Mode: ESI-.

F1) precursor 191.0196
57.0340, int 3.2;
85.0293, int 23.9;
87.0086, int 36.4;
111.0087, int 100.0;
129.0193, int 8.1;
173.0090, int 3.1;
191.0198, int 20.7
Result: Neutral formula C6H8O7 ([M-H]-); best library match Citric acid, SMILES O=C(O)CC(O)(CC(=O)O)C(=O)O. Regioisomers cannot be ruled out by MS2. Class: Organic acids and derivatives / Carboxylic acids and derivatives.
Annotated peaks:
  57.0340: C3H5O-
  85.0293: C4H5O2-
  87.0086: C3H3O3-
  111.0087: C5H3O3-
  129.0193: C5H5O4-
  173.0090: C6H5O6-
  191.0198: C6H7O7- precursor

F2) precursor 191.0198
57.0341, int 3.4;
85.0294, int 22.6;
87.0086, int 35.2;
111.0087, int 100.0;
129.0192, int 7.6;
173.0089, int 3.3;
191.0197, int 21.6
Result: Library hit: Citric acid; C6H8O7; [M-H]-; C(=O)(O)CC(O)(CC(=O)O)C(=O)O. Class: Organic acids and derivatives > Carboxylic acids and derivatives.
Annotated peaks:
  57.0341: C3H5O-
  85.0294: C4H5O2-
  87.0086: C3H3O3-
  111.0087: C5H3O3-
  129.0192: C5H5O4-
  173.0089: C6H5O6-
  191.0197: C6H7O7- precursor

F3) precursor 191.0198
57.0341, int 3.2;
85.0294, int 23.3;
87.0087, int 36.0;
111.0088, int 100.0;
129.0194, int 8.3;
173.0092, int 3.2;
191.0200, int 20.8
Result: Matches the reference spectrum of Citric acid. Formula C6H8O7, ion [M-H]-, structure O=C(O)CC(O)(CC(=O)O)C(=O)O. No standard was run, so an isomer is possible. Compound class: Carboxylic acids and derivatives.
Annotated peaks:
  57.0341: C3H5O-
  85.0294: C4H5O2-
  87.0087: C3H3O3-
  111.0088: C5H3O3-
  129.0194: C5H5O4-
  173.0092: C6H5O6-
  191.0200: C6H7O7- precursor

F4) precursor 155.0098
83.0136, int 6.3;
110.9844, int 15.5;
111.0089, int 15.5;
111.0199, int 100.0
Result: C5H3N2O4-; most likely C5H4N2O4 as [M-H]-. No structure assigned.
Ranked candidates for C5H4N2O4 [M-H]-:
  Orotic acid, O=C(O)c1cc(O)nc(O)n1, p=7%
  1H-pyrazole-3,5-dicarboxylic acid, O=C(O)c1cc(C(=O)O)[nH]n1, p=4%
  not listed, p=89%
Annotated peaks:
  83.0136: C4H3O2-
  111.0199: C4H3N2O2-

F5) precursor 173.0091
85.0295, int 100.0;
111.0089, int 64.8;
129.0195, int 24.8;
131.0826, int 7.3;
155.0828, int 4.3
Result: Ion formula C6H5O6-; adduct and structure open. Class: Carboxylic acids and derivatives.
Annotated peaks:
  85.0295: C4H5O2-
  111.0089: C5H3O3-
  129.0195: C5H5O4-

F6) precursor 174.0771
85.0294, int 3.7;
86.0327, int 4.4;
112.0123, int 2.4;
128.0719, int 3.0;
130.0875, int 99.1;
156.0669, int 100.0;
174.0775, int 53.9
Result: Ion formula C7H12NO4-; adduct and structure open. Class: Carboxylic acids and derivatives.
Annotated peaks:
  130.0875: C6H12NO2-
  156.0669: C7H10NO3-
  174.0775: C7H12NO4- precursor

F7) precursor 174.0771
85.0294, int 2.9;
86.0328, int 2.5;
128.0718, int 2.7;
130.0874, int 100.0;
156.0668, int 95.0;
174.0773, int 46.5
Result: Ion formula C7H12NO4-; adduct and structure open. Class: Carboxylic acids and derivatives.
Annotated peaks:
  130.0874: C6H12NO2-
  156.0668: C7H10NO3-
  174.0773: C7H12NO4- precursor

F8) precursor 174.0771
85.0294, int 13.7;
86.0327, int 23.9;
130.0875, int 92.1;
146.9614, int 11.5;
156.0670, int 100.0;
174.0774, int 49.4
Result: Ion formula C7H12NO4-; adduct and structure open. Class: Carboxylic acids and derivatives.
Annotated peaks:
  85.0294: C4H5O2-
  130.0875: C6H12NO2-
  156.0670: C7H10NO3-
  174.0774: C7H12NO4- precursor

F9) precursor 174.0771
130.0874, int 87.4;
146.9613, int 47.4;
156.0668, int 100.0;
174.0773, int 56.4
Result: C7H12NO4-; most likely C7H13NO4 as [M-H]-. No structure assigned. Class: Carboxylic acids and derivatives.
Ranked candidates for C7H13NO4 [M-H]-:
  2-aminoheptanedioic acid, NC(CCCCC(=O)O)C(=O)O, p=19%
  2-amino-3-methylhexanedioic acid, CC(CCC(=O)O)C(N)C(=O)O, p=6%
  2-(dimethylamino)pentanedioic acid, CN(C)C(CCC(=O)O)C(=O)O, p=4%
  not listed, p=71%
Annotated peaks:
  130.0874: C6H12NO2-
  156.0668: C7H10NO3-
  174.0773: C7H12NO4- precursor

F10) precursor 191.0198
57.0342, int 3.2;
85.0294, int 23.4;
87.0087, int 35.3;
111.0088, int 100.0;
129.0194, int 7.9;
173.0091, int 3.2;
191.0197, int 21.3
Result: C6H8O7, seen as [M-H]-. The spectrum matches Citric acid, O=C(O)CC(O)(CC(=O)O)C(=O)O (MSI level 2). Class: Organic acids and derivatives / Carboxylic acids and derivatives.
Annotated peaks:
  57.0342: C3H5O-
  85.0294: C4H5O2-
  87.0087: C3H3O3-
  111.0088: C5H3O3-
  129.0194: C5H5O4-
  173.0091: C6H5O6-
  191.0197: C6H7O7- precursor

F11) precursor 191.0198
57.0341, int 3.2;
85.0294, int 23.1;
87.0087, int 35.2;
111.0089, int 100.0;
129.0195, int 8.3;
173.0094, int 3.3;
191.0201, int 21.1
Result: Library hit: Citric acid; C6H8O7; [M-H]-; O=C(O)CC(O)(CC(=O)O)C(=O)O. Belongs to Carboxylic acids and derivatives.
Annotated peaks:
  57.0341: C3H5O-
  85.0294: C4H5O2-
  87.0087: C3H3O3-
  111.0089: C5H3O3-
  129.0195: C5H5O4-
  173.0094: C6H5O6-
  191.0201: C6H7O7- precursor

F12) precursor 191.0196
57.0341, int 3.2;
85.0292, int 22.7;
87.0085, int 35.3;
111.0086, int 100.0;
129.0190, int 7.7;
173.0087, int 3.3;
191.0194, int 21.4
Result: Level 2: Citric acid | C6H8O7 | [M-H]- | O=C(O)CC(O)(CC(=O)O)C(=O)O A positional isomer or stereoisomer could give the same spectrum. Class: Carboxylic acids and derivatives.
Annotated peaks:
  57.0341: C3H5O-
  85.0292: C4H5O2-
  87.0085: C3H3O3-
  111.0086: C5H3O3-
  129.0190: C5H5O4-
  173.0087: C6H5O6-
  191.0194: C6H7O7- precursor
